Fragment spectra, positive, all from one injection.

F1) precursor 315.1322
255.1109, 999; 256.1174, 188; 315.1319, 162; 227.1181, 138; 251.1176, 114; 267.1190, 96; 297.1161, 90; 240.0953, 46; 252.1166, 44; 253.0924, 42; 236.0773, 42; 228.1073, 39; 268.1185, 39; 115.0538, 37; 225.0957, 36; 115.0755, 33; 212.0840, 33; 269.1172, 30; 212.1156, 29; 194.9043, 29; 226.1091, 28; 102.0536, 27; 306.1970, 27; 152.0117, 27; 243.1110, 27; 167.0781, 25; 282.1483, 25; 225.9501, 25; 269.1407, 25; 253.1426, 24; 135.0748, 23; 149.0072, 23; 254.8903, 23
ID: C17H19N2O4+; most likely C17H18N2O4 as [M+H]+. No structure assigned. (p = 0.93). It comes off at 2.6 min.
Annotated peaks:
  227.1181 C14H15N2O+
  251.1176 C16H15N2O+
  255.1109 C15H15N2O2+
  315.1319 precursor
Ranked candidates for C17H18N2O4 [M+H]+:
  DMCM, CCc1c(C(=O)OC)ncc2[nH]c3cc(OC)c(OC)cc3c12: 0.17
  other: 0.83

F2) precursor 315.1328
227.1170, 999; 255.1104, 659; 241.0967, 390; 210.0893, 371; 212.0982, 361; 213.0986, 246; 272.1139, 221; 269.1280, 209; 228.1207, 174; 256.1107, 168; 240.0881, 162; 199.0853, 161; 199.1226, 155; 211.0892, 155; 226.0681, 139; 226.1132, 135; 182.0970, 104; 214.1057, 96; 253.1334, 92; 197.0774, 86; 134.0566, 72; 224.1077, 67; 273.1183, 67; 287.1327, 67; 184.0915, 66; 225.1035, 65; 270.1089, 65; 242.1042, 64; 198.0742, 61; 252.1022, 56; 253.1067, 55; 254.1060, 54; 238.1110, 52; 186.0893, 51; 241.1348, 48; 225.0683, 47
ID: C17H19N2O4+; most likely C17H18N2O4 as [M+H]+. No structure assigned. (p = 0.79). It comes off at 3.8 min.
Annotated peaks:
  182.0970 C13H12N+
  198.0742 C9H12NO4+
  199.0853 C12H11N2O+
  199.1226 C13H15N2+
  210.0893 C11H14O4+•
  213.0986 C10H15NO4+•
  224.1077 C15H14NO+
  227.1170 C14H15N2O+
  240.0881 C14H12N2O2+•
  241.0967 C14H13N2O2+
  252.1022 C16H14NO2+
  253.1334 C16H17N2O+
  255.1104 C15H15N2O2+
  269.1280 C16H17N2O2+
  272.1139 C15H16N2O3+•

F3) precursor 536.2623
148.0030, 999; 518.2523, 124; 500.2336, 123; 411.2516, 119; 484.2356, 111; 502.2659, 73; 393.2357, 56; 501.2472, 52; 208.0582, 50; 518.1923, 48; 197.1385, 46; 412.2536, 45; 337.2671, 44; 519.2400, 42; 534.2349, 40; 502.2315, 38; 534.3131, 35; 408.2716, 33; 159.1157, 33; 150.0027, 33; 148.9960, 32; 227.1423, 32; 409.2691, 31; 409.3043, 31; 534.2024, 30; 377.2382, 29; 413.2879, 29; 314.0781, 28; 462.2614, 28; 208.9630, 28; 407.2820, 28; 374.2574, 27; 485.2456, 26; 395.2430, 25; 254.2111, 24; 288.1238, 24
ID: C26H43NNaO7S+; most likely C26H43NO7S as [M+Na]+. No structure assigned. Class: Steroids and steroid derivatives. (p = 0.97). It comes off at 4.0 min.
Annotated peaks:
  208.0582 C8H11NNaO4+
  518.2523 C26H41NNaO6S+
  519.2400 C26H40NaO7S+
Ranked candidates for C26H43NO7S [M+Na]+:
  7-oxo-taurodeoxycholate, CC(CCC(=O)NCCS(=O)(=O)O)C1CCC2C3C(=O)CC4CC(O)CCC4(C)C3CC(O)C12C: 0.14
  other: 0.86

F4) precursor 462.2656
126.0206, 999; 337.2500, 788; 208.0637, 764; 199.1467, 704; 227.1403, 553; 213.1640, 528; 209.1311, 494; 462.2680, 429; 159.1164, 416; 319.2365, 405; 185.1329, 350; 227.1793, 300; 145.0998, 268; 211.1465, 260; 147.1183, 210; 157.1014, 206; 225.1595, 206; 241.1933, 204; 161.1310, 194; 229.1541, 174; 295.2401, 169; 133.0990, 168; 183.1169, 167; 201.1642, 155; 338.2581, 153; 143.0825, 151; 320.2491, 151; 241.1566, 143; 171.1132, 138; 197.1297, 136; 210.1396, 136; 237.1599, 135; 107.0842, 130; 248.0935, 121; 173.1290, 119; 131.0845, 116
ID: Level 3: related to the [M+H-2H2O]+ ion of Taurodeoxycholic acid, CC(CCC(=O)NCCS(=O)(=O)O)C1CCC2C3CCC4CC(O)CCC4(C)C3CC(O)C12C, with -H2 (-2.0157 Da). (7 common, 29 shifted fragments) That gives C26H40NO4S+. The scaffold is a hypothesis. It comes off at 4.1 min.
Annotated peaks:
  107.0842 C8H11+
  126.0206 C2H8NO3S+
  131.0845 C10H11+
  145.0998 C11H13+
  157.1014 C12H13+
  159.1164 C12H15+
  161.1310 C12H17+
  183.1169 C14H15+
  185.1329 C14H17+
  199.1467 C15H19+
  201.1642 C15H21+
  208.0637 C7H14NO4S+
  209.1311 C16H17+
  211.1465 C16H19+
  213.1640 C16H21+
  227.1793 C17H23+
  241.1566 C17H21O+
  241.1933 C18H25+
  248.0935 C10H18NO4S+
  337.2500 C24H33O+
  338.2581 C24H34O+•
  462.2680 precursor

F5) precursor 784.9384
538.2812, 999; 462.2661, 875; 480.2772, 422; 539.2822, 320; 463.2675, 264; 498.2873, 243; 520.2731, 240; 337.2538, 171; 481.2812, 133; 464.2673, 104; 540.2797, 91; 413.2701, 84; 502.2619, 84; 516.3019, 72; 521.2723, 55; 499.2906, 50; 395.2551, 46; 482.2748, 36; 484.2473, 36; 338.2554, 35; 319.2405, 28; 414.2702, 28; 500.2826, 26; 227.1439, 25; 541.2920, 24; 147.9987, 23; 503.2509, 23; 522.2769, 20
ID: Not annotated. It comes off at 4.2 min.

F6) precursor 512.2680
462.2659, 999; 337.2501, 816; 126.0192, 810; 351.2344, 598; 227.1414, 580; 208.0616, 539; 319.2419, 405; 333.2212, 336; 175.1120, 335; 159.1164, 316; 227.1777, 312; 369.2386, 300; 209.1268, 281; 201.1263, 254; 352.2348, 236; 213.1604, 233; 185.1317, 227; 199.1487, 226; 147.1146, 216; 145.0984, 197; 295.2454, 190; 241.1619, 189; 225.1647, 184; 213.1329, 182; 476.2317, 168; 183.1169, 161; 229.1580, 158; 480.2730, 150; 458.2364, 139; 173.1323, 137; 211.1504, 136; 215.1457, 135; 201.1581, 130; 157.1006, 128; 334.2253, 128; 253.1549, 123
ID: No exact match. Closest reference: Taurocholic acid, CC(CCC(O)=NCCS(=O)(=O)O)C1CCC2C3C(O)CC4CC(O)CCC4(C)C3CC(O)C12C ([M+H-H2O]+ 498.2884), shifted by +13.9793 (+O -H2). 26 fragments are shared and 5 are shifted. Ion formula C26H42NO7S+. The link is tentative. It comes off at 4.4 min.
Annotated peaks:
  126.0192 C5H4NO3+
  157.1006 C12H13+
  159.1164 C12H15+
  173.1323 C13H17+
  175.1120 C12H15O+
  183.1169 C14H15+
  185.1317 C14H17+
  199.1487 C15H19+
  201.1263 C14H17O+
  211.1504 C13H23S+
  215.1457 C12H23OS+
  227.1414 C16H19O+
  227.1777 C17H23+
  229.1580 C16H21O+
  241.1619 C14H25OS+
  295.2454 C19H35S+
  319.2419 C24H31+
  333.2212 C24H29O+
  337.2501 C24H33O+

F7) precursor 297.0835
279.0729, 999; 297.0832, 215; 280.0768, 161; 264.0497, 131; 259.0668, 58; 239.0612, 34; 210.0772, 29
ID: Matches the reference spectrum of Flunixin. Formula C14H11F3N2O2, ion [M+H]+, structure C(F)(F)(F)c1cccc(Nc2ncccc2C(=O)O)c1C. Compound class: Benzenoids / Benzene and substituted derivatives. It comes off at 4.6 min.
Annotated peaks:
  239.0612 C11H9F2N2O2+
  264.0497 C13H7F3N2O+•
  279.0729 C14H10F3N2O+
  297.0832 precursor

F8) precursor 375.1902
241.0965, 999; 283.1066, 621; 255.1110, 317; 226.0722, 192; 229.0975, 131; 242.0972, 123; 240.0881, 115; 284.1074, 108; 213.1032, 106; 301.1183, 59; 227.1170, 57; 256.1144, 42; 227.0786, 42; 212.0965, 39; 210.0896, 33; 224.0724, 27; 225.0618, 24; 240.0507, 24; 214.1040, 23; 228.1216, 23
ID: C20H27N2O5+; most likely C20H26N2O5 as [M+H]+. No structure assigned. (p = 0.97). It comes off at 4.7 min.
Annotated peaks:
  226.0722 C13H10N2O2+•
  227.1170 C14H15N2O+
  229.0975 C13H13N2O2+
  240.0881 C14H12N2O2+•
  241.0965 C14H13N2O2+
  255.1110 C15H15N2O2+
  301.1183 C16H17N2O4+

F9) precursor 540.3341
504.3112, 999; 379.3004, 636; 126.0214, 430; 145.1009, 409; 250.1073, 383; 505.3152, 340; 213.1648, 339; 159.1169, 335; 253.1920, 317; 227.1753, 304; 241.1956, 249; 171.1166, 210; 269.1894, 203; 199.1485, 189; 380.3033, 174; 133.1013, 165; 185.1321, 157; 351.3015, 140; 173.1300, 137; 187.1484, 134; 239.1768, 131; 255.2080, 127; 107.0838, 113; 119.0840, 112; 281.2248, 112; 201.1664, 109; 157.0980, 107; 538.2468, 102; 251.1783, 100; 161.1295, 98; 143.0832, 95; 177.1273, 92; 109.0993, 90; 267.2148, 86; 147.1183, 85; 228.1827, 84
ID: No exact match. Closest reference: Taurocholic acid, CC(CCC(O)=NCCS(=O)(=O)O)C1CCC2C3C(O)CC4CC(O)CCC4(C)C3CC(O)C12C ([M+H-H2O]+ 498.2884), shifted by +42.0470 (+C3H6). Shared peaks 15, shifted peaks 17. That gives C29H50NO6S+. Treat the relationship as a lead only. It comes off at 4.9 min.
Annotated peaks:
  126.0214 C2H8NO3S+
  133.1013 C10H13+
  145.1009 C11H13+
  159.1169 C12H15+
  171.1166 C13H15+
  185.1321 C14H17+
  187.1484 C14H19+
  199.1485 C15H19+
  201.1664 C12H25S+
  241.1956 C18H25+
  250.1073 C13H16NO4+
  251.1783 C19H23+
  269.1894 C19H25O+
  351.3015 C26H39+
  504.3112 C29H46NO4S+

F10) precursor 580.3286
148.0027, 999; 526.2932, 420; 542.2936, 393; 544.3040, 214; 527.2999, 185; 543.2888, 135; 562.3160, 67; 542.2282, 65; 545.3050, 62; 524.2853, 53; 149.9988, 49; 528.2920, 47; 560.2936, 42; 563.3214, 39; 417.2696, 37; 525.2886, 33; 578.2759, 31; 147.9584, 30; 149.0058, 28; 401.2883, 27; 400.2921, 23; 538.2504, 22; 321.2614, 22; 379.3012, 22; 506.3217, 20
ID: C29H51NNaO7S+; most likely C29H51NO7S as [M+Na]+. No structure assigned. Class: Steroids and steroid derivatives. (p = 0.94). It comes off at 4.9 min.
Annotated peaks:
  149.9988 C5H5NNaOS+
  528.2920 C25H47NNaO7S+
  562.3160 C29H49NNaO6S+
Ranked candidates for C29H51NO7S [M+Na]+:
  CC(CCCC(C)C1CCC2C3C(O)CC4CC(O)CCC4(C)C3CC(O)C12C)C(=O)NCCS(=O)(=O)O: 0.30
  other: 0.70

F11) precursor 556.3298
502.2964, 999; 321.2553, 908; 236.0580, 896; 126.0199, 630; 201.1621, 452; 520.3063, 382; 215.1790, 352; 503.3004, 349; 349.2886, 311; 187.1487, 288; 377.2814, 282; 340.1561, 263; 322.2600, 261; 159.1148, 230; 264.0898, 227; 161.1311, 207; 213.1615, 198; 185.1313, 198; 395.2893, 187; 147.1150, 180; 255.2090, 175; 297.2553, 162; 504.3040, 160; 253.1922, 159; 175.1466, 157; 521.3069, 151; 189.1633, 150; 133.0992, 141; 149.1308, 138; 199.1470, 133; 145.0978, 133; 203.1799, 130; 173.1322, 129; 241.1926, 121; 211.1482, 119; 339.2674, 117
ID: The ion is C29H50NO7S+. Class: Steroids and steroid derivatives. (p = 1.00). It comes off at 5.1 min.
Annotated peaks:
  161.1311 C12H17+
  173.1322 C13H17+
  175.1466 C13H19+
  185.1313 C14H17+
  187.1487 C14H19+
  189.1633 C14H21+
  199.1470 C15H19+
  201.1621 C15H21+
  203.1799 C15H23+
  211.1482 C16H19+
  215.1790 C16H23+
  236.0580 C8H14NO5S+
  255.2090 C19H27+
  264.0898 C10H18NO5S+
  297.2553 C22H33+
  339.2674 C24H35O+
  340.1561 C17H26NO4S+
  349.2886 C26H37+
  377.2814 C27H37O+
  502.2964 C29H44NO4S+
  520.3063 C29H46NO5S+

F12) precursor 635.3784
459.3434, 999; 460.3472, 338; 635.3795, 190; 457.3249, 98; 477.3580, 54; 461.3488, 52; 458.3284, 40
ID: C33H56NaO10+; most likely C33H56O10 as [M+Na]+. No structure assigned. Class: Steroids and steroid derivatives. (p = 0.93). It comes off at 5.2 min.
Annotated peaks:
  457.3249 C27H46NaO4+
  459.3434 C27H48NaO4+
  477.3580 C29H49O5+
  635.3795 precursor
Ranked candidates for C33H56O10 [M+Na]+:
  cholestane-3,7,12,25-tetrol-3-glucuronide, CC(CCCC(C)(C)O)C1CCC2C3C(O)CC4CC(OC5OC(C(=O)O)C(O)C(O)C5O)CCC4(C)C3CC(O)C12C: 0.18
  CC(C)CC(CC(C)C1CCC2C3C(O)CC4CC(O)CCC4(C)C3CC(O)C12C)OC1OC(C(=O)O)C(O)C(O)C1O: 0.03
  other: 0.79

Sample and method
Source given for the study: animalia
Mass spectrometer: maXis
Preparation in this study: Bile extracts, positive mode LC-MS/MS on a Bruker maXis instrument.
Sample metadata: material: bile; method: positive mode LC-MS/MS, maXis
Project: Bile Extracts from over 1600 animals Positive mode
Keywords: Bile Acids, Animals, Bile Salts
